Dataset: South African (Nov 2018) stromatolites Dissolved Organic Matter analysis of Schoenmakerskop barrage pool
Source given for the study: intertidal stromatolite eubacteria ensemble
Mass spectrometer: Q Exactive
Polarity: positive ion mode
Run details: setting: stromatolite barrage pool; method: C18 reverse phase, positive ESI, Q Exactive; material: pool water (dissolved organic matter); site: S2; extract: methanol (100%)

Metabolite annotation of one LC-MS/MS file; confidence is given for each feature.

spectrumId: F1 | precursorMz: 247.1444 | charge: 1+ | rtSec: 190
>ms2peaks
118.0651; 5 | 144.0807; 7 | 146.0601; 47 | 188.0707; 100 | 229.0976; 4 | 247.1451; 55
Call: The ion is C14H19N2O2+.
Assigned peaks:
247.1451 = precursor
188.0707 = C11H10NO2+ (loss of C3H9N)
146.0601 = C9H8NO+ (loss of C5H11NO)
144.0807 = C10H10N+ (loss of C4H9NO2)
118.0651 = C8H8N+ (loss of C6H11NO2)

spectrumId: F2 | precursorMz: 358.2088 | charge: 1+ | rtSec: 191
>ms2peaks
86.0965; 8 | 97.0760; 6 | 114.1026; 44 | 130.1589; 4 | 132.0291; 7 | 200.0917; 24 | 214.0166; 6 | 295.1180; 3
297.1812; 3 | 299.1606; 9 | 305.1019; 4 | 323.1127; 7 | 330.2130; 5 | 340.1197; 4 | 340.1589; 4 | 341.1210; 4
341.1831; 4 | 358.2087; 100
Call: [M+H]+ of C15H27N5O5: CC(C)CC(NC(=O)C1OC1C(=O)O)C(=O)NCCCCNC(=N)N, or an isomer much like it.
Assigned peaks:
358.2087 = precursor
330.2130 = C14H28N5O4+ (loss of CO)
299.1606 = C14H23N2O5+ (loss of CH5N3)
200.0917 = C9H14NO4+ (loss of C6H14N4O)
132.0291 = C4H6NO4+
130.1589 = C8H20N+
114.1026 = C5H12N3+
97.0760 = C5H9N2+
86.0965 = C5H12N+
Possible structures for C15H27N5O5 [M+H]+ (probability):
CC(C)CC(NC(=O)C1OC1C(=O)O)C(=O)NCCCCNC(=N)N: 0.25
CCC(C)C(NC(=O)C1OC1C(=O)O)C(=O)NCCCCNC(=N)N (in silico): 0.04
CC(C)CC(NC(=O)C1OC1C(=O)O)C(=O)NCCCCN=CNN: 0.03
none of these: 0.68

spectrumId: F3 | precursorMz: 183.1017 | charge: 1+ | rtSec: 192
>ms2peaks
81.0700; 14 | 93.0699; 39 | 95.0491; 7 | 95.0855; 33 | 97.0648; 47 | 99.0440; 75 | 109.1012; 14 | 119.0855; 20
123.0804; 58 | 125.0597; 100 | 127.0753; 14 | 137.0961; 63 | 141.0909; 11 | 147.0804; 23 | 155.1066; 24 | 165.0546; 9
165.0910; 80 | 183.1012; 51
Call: The ion is C10H15O3+.
Assigned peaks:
183.1012 = precursor
165.0910 = C10H13O2+ (loss of H2O)
155.1066 = C9H15O2+ (loss of CO)
147.0804 = C10H11O+ (loss of 2 H2O)
141.0909 = C8H13O2+ (loss of C2H2O)
137.0961 = C9H13O+ (loss of CH2O2)
127.0753 = C7H11O2+ (loss of C3H4O)
125.0597 = C7H9O2+ (loss of C3H6O)
123.0804 = C8H11O+ (loss of C2H4O2)
119.0855 = C9H11+ (loss of CH2O2 + H2O)
109.1012 = C8H13+ (loss of C2H2O3)
99.0440 = C5H7O2+ (loss of C5H8O)
97.0648 = C6H9O+ (loss of C4H6O2)
95.0855 = C7H11+ (loss of C3H4O3)
95.0491 = C6H7O+ (loss of C4H8O2)
93.0699 = C7H9+ (loss of C3H6O3)
81.0700 = C6H9+ (loss of C4H6O3)

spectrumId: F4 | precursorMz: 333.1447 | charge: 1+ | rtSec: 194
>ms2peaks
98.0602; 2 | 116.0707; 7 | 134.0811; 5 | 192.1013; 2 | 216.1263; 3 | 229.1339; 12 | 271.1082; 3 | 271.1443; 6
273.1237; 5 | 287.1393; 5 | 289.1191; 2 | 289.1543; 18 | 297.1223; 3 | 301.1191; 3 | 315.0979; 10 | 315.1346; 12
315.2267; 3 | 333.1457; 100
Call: The ion is C17H21N2O5+.
Assigned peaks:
333.1457 = precursor
315.1346 = C17H19N2O4+ (loss of H2O)
301.1191 = C16H17N2O4+ (loss of CH4O)
297.1223 = C17H17N2O3+ (loss of 2 H2O)
289.1543 = C16H21N2O3+ (loss of CO2)
289.1191 = C15H17N2O4+ (loss of C2H4O)
287.1393 = C16H19N2O3+ (loss of CH2O2)
273.1237 = C15H17N2O3+ (loss of C2H4O2)
271.1443 = C16H19N2O2+ (loss of CH2O3)
271.1082 = C15H15N2O3+ (loss of C2H6O2)
229.1339 = C14H17N2O+ (loss of C3H4O4)
216.1263 = C13H16N2O+•
192.1013 = C11H14NO2+ (loss of C6H7NO3)
134.0811 = C5H12NO3+ (loss of C12H9NO2)
116.0707 = C5H10NO2+
98.0602 = C5H8NO+

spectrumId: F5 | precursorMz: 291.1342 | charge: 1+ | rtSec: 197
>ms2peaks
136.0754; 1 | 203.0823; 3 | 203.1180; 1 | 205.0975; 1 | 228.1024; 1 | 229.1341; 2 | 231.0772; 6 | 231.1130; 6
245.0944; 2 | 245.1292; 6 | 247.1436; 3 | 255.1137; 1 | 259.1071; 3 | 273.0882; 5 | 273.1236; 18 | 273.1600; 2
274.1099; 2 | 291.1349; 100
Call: The ion is C15H19N2O4+.
Assigned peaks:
291.1349 = precursor
273.1236 = C15H17N2O3+ (loss of H2O)
259.1071 = C14H15N2O3+ (loss of CH4O)
247.1436 = C14H19N2O2+ (loss of CO2)
245.1292 = C14H17N2O2+ (loss of CH2O2)
231.1130 = C13H15N2O2+ (loss of C2H4O2)
231.0772 = C12H11N2O3+ (loss of C3H8O)
229.1341 = C14H17N2O+ (loss of CH2O3)
228.1024 = C14H14NO2+ (loss of CH5NO2)
205.0975 = C11H13N2O2+ (loss of C4H6O2)
203.1180 = C12H15N2O+ (loss of C3H4O3)
203.0823 = C11H11N2O2+ (loss of C4H8O2)
136.0754 = C8H10NO+ (loss of C7H9NO3)
